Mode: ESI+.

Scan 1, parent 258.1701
weak: 55.055, 85.065
medium: 84.081 [C5H10N+ (C8H14O4 lost)], 114.092 [C6H12NO+ (C7H12O3 lost)], 194.118 [C11H16NO2+ (C2H8O2 lost)], 226.144 [C12H20NO3+ (CH4O lost)], 258.170 [C13H24NO4+ precursor]
strong: 95.050 [C6H7O+ (C7H17NO3 lost)], 100.076 [C5H10NO+ (C8H14O3 lost)], 115.076 [C6H11O2+ (C7H13NO2 lost)], 127.076 [C7H11O2+ (C6H13NO2 lost)], 132.102 [C6H14NO2+ (C7H10O2 lost)]
very strong: 67.055 [C5H7+ (C8H17NO4 lost)]
ID: The ion is C13H24NO4+. tR 4.8 min.

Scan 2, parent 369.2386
weak: 97.065, 223.145, 285.180, 351.229 [C19H31N2O4+ (H2O lost)]
medium: 69.071 [C5H9+], 83.050 [C5H7O+], 96.081 [C6H10N+], 111.044 [C6H7O2+], 129.091 [C7H13O2+], 146.118 [C7H16NO2+], 206.118 [C12H16NO2+ (C7H17NO3 lost)], 224.128 [C12H18NO3+ (C7H15NO2 lost)], 242.175 [C13H24NO3+ (C6H9NO2 lost)], 369.239 [C19H33N2O5+ precursor]
very strong: 114.092 [C6H12NO+]
ID: Likely formula C19H32N2O5 ([M+H]+, ion C19H33N2O5+). tR 5.2 min.

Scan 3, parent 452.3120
weak: 97.065 [C6H9O+], 227.175, 307.201
medium: 69.071 [C5H9+], 74.097 [C4H12N+], 96.081 [C6H10N+], 98.060 [C5H8NO+], 110.060 [C6H8NO+], 129.091 [C7H13O2+], 146.118 [C7H16NO2+], 166.123 [C10H16NO+], 193.134 [C11H17N2O+], 228.160 [C12H22NO3+], 241.191 [C13H25N2O2+], 259.202 [C13H27N2O3+ (C11H15NO2 lost)], 306.216, 452.310 [C24H42N3O5+ precursor]
strong: 176.107 [C11H14NO+], 242.175 [C13H24NO3+]
very strong: 114.092 [C6H12NO+], 152.107 [C9H14NO+], 194.118 [C11H16NO2+]
ID: Likely formula C24H41N3O5 ([M+H]+, ion C24H42N3O5+). tR 5.0 min.

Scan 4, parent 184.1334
weak: 85.065 [C5H9O+ (C5H9NO lost)], 111.045
medium: 74.097 [C4H12N+ (C6H6O2 lost)], 100.076 [C5H10NO+ (C5H8O lost)], 138.128 [C9H16N+ (CH2O2 lost)], 184.134 [C10H18NO2+ precursor]
strong: 57.071 [C4H9+ (C6H9NO2 lost)]
very strong: 156.138 [C9H18NO+ (CO lost)]
ID: The ion is C10H18NO2+. Possibly formed in the source. tR 5.2 min.

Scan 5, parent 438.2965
weak: 57.071, 69.071 [C5H9+], 79.055, 113.108, 166.123 [C10H16NO+], 307.202
medium: 96.081 [C6H10N+], 98.061 [C5H8NO+], 110.060 [C6H8NO+], 132.102 [C6H14NO2+], 176.107 [C11H14NO+], 193.133 [C11H17N2O+], 227.175 [C12H23N2O2+], 245.186 [C12H25N2O3+ (C11H15NO2 lost)], 306.219 [C17H28N3O2+ (C6H12O3 lost)], 420.286, 438.298 [C23H40N3O5+ precursor]
strong: 74.097 [C4H12N+], 228.160 [C12H22NO3+]
very strong: 114.092 [C6H12NO+], 152.107 [C9H14NO+], 194.118 [C11H16NO2+]
ID: The ion is C23H40N3O5+. tR 4.9 min.

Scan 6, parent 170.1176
medium: 57.071, 69.034 [C4H5O+ (C5H11NO lost)], 69.071 [C5H9+ (C4H7NO2 lost)], 81.071 [C6H9+ (C3H7NO2 lost)], 86.061 [C4H8NO+ (C5H8O lost)], 93.070 [C7H9+ (C2H7NO2 lost)], 100.113 [C6H14N+ (C3H2O2 lost)], 109.102, 128.951, 142.123, 146.961, 153.091
strong: 55.055 [C4H7+ (C5H9NO2 lost)], 67.055 [C5H7+ (C4H9NO2 lost)], 79.055 [C6H7+ (C3H9NO2 lost)], 124.112 [C8H14N+ (CH2O2 lost)], 135.081 [C9H11O+ (H2O + NH3 lost)], 170.118 [C9H16NO2+ precursor]
very strong: 83.086 [C6H11+ (C3H5NO2 lost)], 97.102 [C7H13+ (C2H3NO2 lost)], 107.086 [C8H11+ (CH5NO2 lost)], 125.096 [C8H13O+ (CH3NO lost)]
ID: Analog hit: Azelaic acid | O=C(O)CCCCCCCC(=O)O | [M+H-H2O]+ | delta -0.9840 | +HN -O. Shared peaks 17, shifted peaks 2. Ion formula C9H16NO2+. The link is tentative. tR 4.8 min.

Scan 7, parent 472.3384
weak: 83.049, 113.107, 227.175, 354.274
medium: 57.071 [C4H9+], 69.071 [C5H9+], 96.081 [C6H10N+], 129.091 [C7H13O2+], 146.118 [C7H16NO2+], 154.086 [C8H12NO2+], 182.081 [C9H12NO3+], 218.792, 228.160 [C12H22NO3+], 241.191 [C13H25N2O2+], 259.202 [C13H27N2O3+], 355.259, 372.285, 454.325
strong: 242.175 [C13H24NO3+]
very strong: 74.097 [C4H12N+], 114.092 [C6H12NO+]
ID: Likely formula C24H45N3O6 ([M+H]+, ion C24H46N3O6+). tR 5.1 min.

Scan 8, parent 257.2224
weak: 57.071 [C4H9+], 74.097, 85.065 [C5H9O+ (C9H20N2O lost)], 155.154 [C9H19N2+ (C5H10O2 lost)], 157.102, 169.102, 187.181, 197.096, 197.133, 197.165, 211.112, 211.149, 229.122
medium: 60.081 [C3H10N+ (C11H19NO2 lost)], 170.154 [C10H20NO+ (C4H9NO lost)], 183.117, 257.223 [C14H29N2O2+ precursor]
strong: 173.165 [C9H21N2O+ (C5H8O lost)]
very strong: 114.092 [C6H12NO+ (C8H17NO lost)], 156.138 [C9H18NO+ (C5H11NO lost)]
ID: Likely formula C14H28N2O2 ([M+H]+, ion C14H29N2O2+). tR 5.2 min.
Possible structures for C14H28N2O2 [M+H]+ (probability): 6-(3-methylbutanoylamino)-N-propan-2-ylhexanamide, CC(C)CC(=O)NCCCCCC(=O)NC(C)C: 0.10; not listed: 0.90

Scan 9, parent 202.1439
weak: 86.061, 109.101
medium: 55.055 [C4H7+ (C6H13NO3 lost)], 67.055 [C5H7+ (C5H13NO3 lost)], 79.055 [C6H7+ (C4H13NO3 lost)], 81.071 [C6H9+ (C4H11NO3 lost)], 83.086 [C6H11+ (C4H9NO3 lost)], 93.070 [C7H9+ (C3H11NO3 lost)], 114.092 [C6H12NO+ (C4H8O2 lost)], 124.112 [C8H14N+ (C2H6O3 lost)], 142.123 [C8H16NO+ (C2H4O2 lost)], 152.107 [C9H14NO+ (CH6O2 lost)], 153.091 [C9H13O2+ (CH7NO lost)]
strong: 97.102 [C7H13+ (C3H7NO3 lost)], 107.086 [C8H11+ (C2H9NO3 lost)], 135.081 [C9H11O+ (CH9NO2 lost)]
very strong: 125.096 [C8H13O+ (C2H7NO2 lost)], 170.118 [C9H16NO2+ (CH4O lost)]
ID: Likely formula C10H19NO3 ([M+H]+, ion C10H20NO3+). Class: Fatty Acyls. tR 4.8 min.
Possible structures for C10H19NO3 [M+H]+ (probability): methyl 9-amino-9-oxononanoate, COC(=O)CCCCCCCC(N)=O: 0.42; 10-amino-10-oxodecanoic acid, NC(=O)CCCCCCCCC(=O)O: 0.03; 8-amino-3,6-dimethyl-8-oxooctanoic acid, CC(CCC(C)CC(=O)O)CC(N)=O: 0.03; not listed: 0.52

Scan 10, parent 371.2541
weak: 67.055, 241.191 [C13H25N2O2+ (C6H10O3 lost)]
medium: 69.071 [C5H9+], 95.050 [C6H7O+], 96.081 [C6H10N+], 129.091 [C7H13O2+], 146.118 [C7H16NO2+], 208.133 [C12H18NO2+ (C7H17NO3 lost)], 242.175 [C13H24NO3+ (C6H11NO2 lost)], 259.202 [C13H27N2O3+ (C6H8O2 lost)], 353.243
very strong: 114.092 [C6H12NO+]
ID: Likely formula C19H34N2O5 ([M+H]+, ion C19H35N2O5+). Class: Fatty Acyls. tR 4.8 min.

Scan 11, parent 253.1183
weak: 105.070, 133.076 [C8H9N2+ (C4H8O4 lost)], 134.084, 145.076
medium: 147.055 [C8H7N2O+ (C4H10O3 lost)], 189.066 [C10H9N2O2+ (C2H8O2 lost)], 193.098 [C10H13N2O2+ (C2H4O2 lost)], 194.105 [C10H14N2O2+•], 221.092 [C11H13N2O3+ (CH4O lost)]
strong: 161.071 [C9H9N2O+ (C3H8O3 lost)]
very strong: 253.118 [C12H17N2O4+ precursor]
ID: Likely formula C12H16N2O4 ([M+H]+, ion C12H17N2O4+). tR 4.8 min.
Possible structures for C12H16N2O4 [M+H]+ (probability): methyl 3-[5-(3-methoxy-3-oxopropyl)pyrazin-2-yl]propanoate, COC(=O)CCc1cnc(CCC(=O)OC)cn1: 0.11; not listed: 0.89

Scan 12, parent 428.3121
weak: 96.081, 241.191 [C13H25N2O2+ (C9H17NO3 lost)], 341.243, 354.275, 372.285
medium: 69.071 [C5H9+], 129.091 [C7H13O2+], 146.118 [C7H16NO2+], 228.160 [C12H22NO3+], 242.175 [C13H24NO3+ (C9H18N2O2 lost)], 259.202 [C13H27N2O3+ (C9H15NO2 lost)], 355.259, 428.312 [C22H42N3O5+ precursor]
very strong: 114.092 [C6H12NO+]
ID: Likely formula C22H41N3O5 ([M+H]+, ion C22H42N3O5+). tR 5.2 min.
Possible structures for C22H41N3O5 [M+H]+ (probability): CCC(=O)NCCCCCC(=O)NCCCCCC(=O)NCCCCCC(=O)OC (in silico): 0.17; not listed: 0.83

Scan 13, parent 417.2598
weak: 71.050, 141.055, 218.074, 269.186 [C14H25N2O3+ (C6H12O4 lost)], 385.234
medium: 69.071 [C5H9+], 74.097 [C4H12N+], 96.081 [C6H10N+], 129.091 [C7H13O2+], 146.118 [C7H16NO2+], 240.123, 242.176 [C13H24NO3+ (C7H13NO4 lost)], 254.138
very strong: 114.092 [C6H12NO+]
ID: Likely formula C20H36N2O7 ([M+H]+, ion C20H37N2O7+). Class: Fatty Acyls. tR 5.2 min.

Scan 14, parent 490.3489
weak: 69.070, 141.055, 222.113, 259.201, 269.185, 353.207
medium: 57.071 [C4H9+], 96.081 [C6H10N+], 129.091 [C7H13O2+], 146.117 [C7H16NO2+], 240.123 [C12H18NO4+], 242.175 [C13H24NO3+], 254.138, 258.171 [C13H24NO4+], 385.233, 399.248, 417.259
very strong: 74.097 [C4H12N+], 114.092 [C6H12NO+]
ID: The ion is C24H48N3O7+. This ion alone may not settle the call. tR 5.2 min.

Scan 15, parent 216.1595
medium: 57.071 [C4H9+ (C7H13NO3 lost)], 85.065 [C5H9O+ (C6H13NO2 lost)], 132.102 [C6H14NO2+ (C5H8O lost)]
strong: 115.076 [C6H11O2+ (C5H11NO lost)]
very strong: 100.076 [C5H10NO+ (C6H12O2 lost)]
ID: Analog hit: Val-C5:0 | CCCCC(=O)NC(C(=O)O)C(C)C | [M+H]+ | delta +14.0157 | +CH2. 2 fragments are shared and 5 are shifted. That gives C11H21NO3 ([M+H]+). Probably one more CH2 (methylated form or homolog); the site is not known. tR 5.1 min.

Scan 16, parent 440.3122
weak: 57.071, 96.081, 197.165 [C11H21N2O+], 225.160 [C12H21N2O2+]
medium: 112.076 [C6H10NO+], 130.087 [C6H12NO2+], 243.170 [C12H23N2O3+ (C11H19NO2 lost)], 338.244, 339.228, 356.254, 440.312 [C23H42N3O5+ precursor]
strong: 74.097 [C4H12N+], 226.144 [C12H20NO3+]
very strong: 114.092 [C6H12NO+]
ID: The ion is C23H42N3O5+. tR 5.0 min.

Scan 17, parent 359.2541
weak: 74.097, 83.050, 96.081, 129.091 [C7H13O2+], 183.118, 211.112, 221.130, 239.107, 253.123, 267.137, 285.112, 285.149, 313.144
medium: 69.070 [C5H9+], 146.118 [C7H16NO2+], 242.175 [C13H24NO3+ (C5H11NO2 lost)], 259.202 [C13H27N2O3+ (C5H8O2 lost)], 341.244 [C18H33N2O4+ (H2O lost)]
very strong: 114.092 [C6H12NO+]
ID: Likely formula C18H34N2O5 ([M+H]+, ion C18H35N2O5+). Class: Fatty Acyls. tR 4.8 min.

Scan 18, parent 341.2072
weak: 97.065 [C6H9O+], 196.097
medium: 69.071 [C5H9+], 100.040 [C4H6NO2+], 129.091 [C7H13O2+], 146.118 [C7H16NO2+ (C10H13NO3 lost)], 168.102 [C9H14NO2+ (C8H15NO3 lost)]
very strong: 114.092 [C6H12NO+]
ID: The ion is C17H29N2O5+. tR 5.1 min.

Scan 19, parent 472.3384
weak: 209.165, 241.190
medium: 69.071 [C5H9+], 96.081 [C6H10N+], 129.091 [C7H13O2+], 146.118 [C7H16NO2+], 200.128 [C10H18NO3+], 227.175 [C12H23N2O2+], 228.160 [C12H22NO3+], 259.202 [C13H27N2O3+], 313.212, 327.228 [C17H31N2O4+ (C7H15NO2 lost)], 355.259, 440.314 [C23H42N3O5+ (CH4O lost)]
strong: 74.097 [C4H12N+], 242.175 [C13H24NO3+], 372.286, 454.328
very strong: 114.092 [C6H12NO+]
ID: Likely formula C24H45N3O6 ([M+H]+, ion C24H46N3O6+). tR 4.8 min.

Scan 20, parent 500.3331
weak: 111.044, 115.076, 132.102 [C6H14NO2+], 223.144, 340.260, 358.270, 500.333 [C25H46N3O7+ precursor]
medium: 96.081 [C6H10N+], 209.165 [C12H21N2O+], 227.176 [C12H23N2O2+], 245.186 [C12H25N2O3+]
strong: 228.160 [C12H22NO3+], 341.244
very strong: 114.092 [C6H12NO+]
ID: Likely formula C25H45N3O7 ([M+H]+, ion C25H46N3O7+). tR 5.0 min.
Possible structures for C25H45N3O7 [M+H]+ (probability): COC(=O)CCCCC(=O)NCCCCCC(=O)NCCCCCC(=O)NCCCCCC(=O)O (in silico): 0.13; not listed: 0.87

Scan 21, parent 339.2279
medium: 69.071 [C5H9+], 132.102 [C6H14NO2+], 146.118 [C7H16NO2+ (C11H15NO2 lost)], 149.060 [C9H9O2+ (C9H22N2O2 lost)], 173.096 [C12H13O+ (C6H18N2O3 lost)], 176.107 [C11H14NO+ (C7H17NO3 lost)], 180.139 [C11H18NO+ (C7H13NO3 lost)], 191.107 [C12H15O2+ (C6H16N2O2 lost)], 201.091, 215.107, 228.159, 261.111
strong: 84.081 [C5H10N+], 95.050 [C6H7O+], 100.076 [C5H10NO+], 115.076 [C6H11O2+], 152.107 [C9H14NO+ (C9H17NO3 lost)], 194.118 [C11H16NO2+ (C7H15NO2 lost)], 339.230 [C18H31N2O4+ precursor]
very strong: 96.081 [C6H10N+], 114.092 [C6H12NO+], 208.133 [C12H18NO2+ (C6H13NO2 lost)]
ID: The ion is C18H31N2O4+. tR 5.2 min.

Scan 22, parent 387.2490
weak: 96.081 [C6H10N+], 97.065, 369.239
medium: 69.071 [C5H9+], 129.091 [C7H13O2+], 146.118 [C7H16NO2+], 228.160 [C12H22NO3+ (C7H13NO3 lost)], 259.202 [C13H27N2O3+ (C6H8O3 lost)]
very strong: 114.092 [C6H12NO+], 242.175 [C13H24NO3+ (C6H11NO3 lost)]
ID: Likely formula C19H34N2O6 ([M+H]+, ion C19H35N2O6+). Class: Fatty Acyls. tR 4.8 min.
Possible structures for C19H34N2O6 [M+H]+ (probability): COC(=O)CCCCCNC(=O)CCCCCNC(=O)CCCCC(=O)O (in silico): 0.16; not listed: 0.84

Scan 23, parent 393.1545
strong: 74.097, 114.091, 157.101 [C12H13+], 171.117 [C13H15+], 185.096 [C13H13O+], 199.112 [C14H15O+ (C6H10O7 lost)], 215.107 [C14H15O2+ (C6H10O6 lost)], 218.961, 227.107 [C15H15O2+ (C5H10O6 lost)], 229.122 [C15H17O2+ (C5H8O6 lost)], 241.123 [C16H17O2+ (C4H8O6 lost)], 283.133 [C18H19O3+ (C2H6O5 lost)], 315.123 [C18H19O5+ (C2H6O3 lost)], 347.149 [C19H23O6+ (CH2O2 lost)], 375.146 [C20H23O7+ (H2O lost)]
very strong: 89.060 [C4H9O2+], 117.055 [C5H9O3+], 255.102 [C16H15O3+ (C4H10O5 lost)], 269.117, 287.128 [C17H19O4+ (C3H6O4 lost)], 329.139 [C19H21O5+ (CH2O2 + H2O lost)], 393.160 [C20H25O8+ precursor]
ID: Likely formula C20H24O8 ([M+H]+, ion C20H25O8+). tR 4.9 min.
Possible structures for C20H24O8 [M+H]+ (probability): CC1=CC(=O)C(O)C2(C)C1CC1OC(=O)C(C)C(CC(=O)O)C13COC(=O)C23: 0.17; CC1C(C)C23C(OC(=O)C2O)OC24C(=O)OC1C32C(C)C1OC(=O)C(C)C14C: 0.08; CC1C(=O)OC2CC34C5CC(C(C)(C)C)C36CC(=O)OC6OC4(C(=O)O5)C21O: 0.08; CC1C(=O)OC2CC34C5CC(C(C)(C)C)C36C(OC(=O)C6O)OC4(C(=O)O5)C21: 0.06; CC1C(=O)OC2C1C13OC4OC(=O)CC45C(C(C)(C)C)CC(OC1=O)C35C2O: 0.05; not listed: 0.56

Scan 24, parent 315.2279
weak: 315.228 [C16H31N2O4+ precursor]
medium: 86.061 [C4H8NO+], 101.060 [C5H9O2+], 118.087 [C5H12NO2+ (C11H19NO2 lost)], 214.144 [C11H20NO3+ (C5H11NO lost)], 231.170 [C11H23N2O3+ (C5H8O lost)]
very strong: 114.092 [C6H12NO+]
ID: Likely formula C16H30N2O4 ([M+H]+, ion C16H31N2O4+). Class: Fatty Acyls. tR 5.0 min.

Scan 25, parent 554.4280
weak: 113.108, 131.118 [C6H15N2O+], 322.249, 452.360, 454.328, 470.370 [C24H48N5O4+ (C5H8O lost)]
medium: 96.081 [C6H10N+], 209.165 [C12H21N2O+], 226.191 [C12H24N3O+], 227.176 [C12H23N2O2+], 228.160 [C12H22NO3+], 244.202 [C12H26N3O2+], 339.275, 340.259, 341.244 [C16H31N5O3+•], 357.286, 453.344, 554.427 [C29H56N5O5+ precursor]
very strong: 114.092 [C6H12NO+]
ID: Likely formula C29H55N5O5 ([M+H]+, ion C29H56N5O5+). tR 5.0 min.

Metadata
Source given for the study: environmental samples
MS platform: Q Exactive HF
Study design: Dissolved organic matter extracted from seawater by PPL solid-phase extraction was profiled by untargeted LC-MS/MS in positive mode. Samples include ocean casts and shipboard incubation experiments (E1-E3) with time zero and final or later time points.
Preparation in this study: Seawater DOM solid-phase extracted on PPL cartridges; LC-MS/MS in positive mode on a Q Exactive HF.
Sample: method: LC-MS/MS positive mode, Q Exactive HF; extract: PPL solid-phase extraction; setting: ocean cast 43; material: seawater dissolved organic matter
Dataset: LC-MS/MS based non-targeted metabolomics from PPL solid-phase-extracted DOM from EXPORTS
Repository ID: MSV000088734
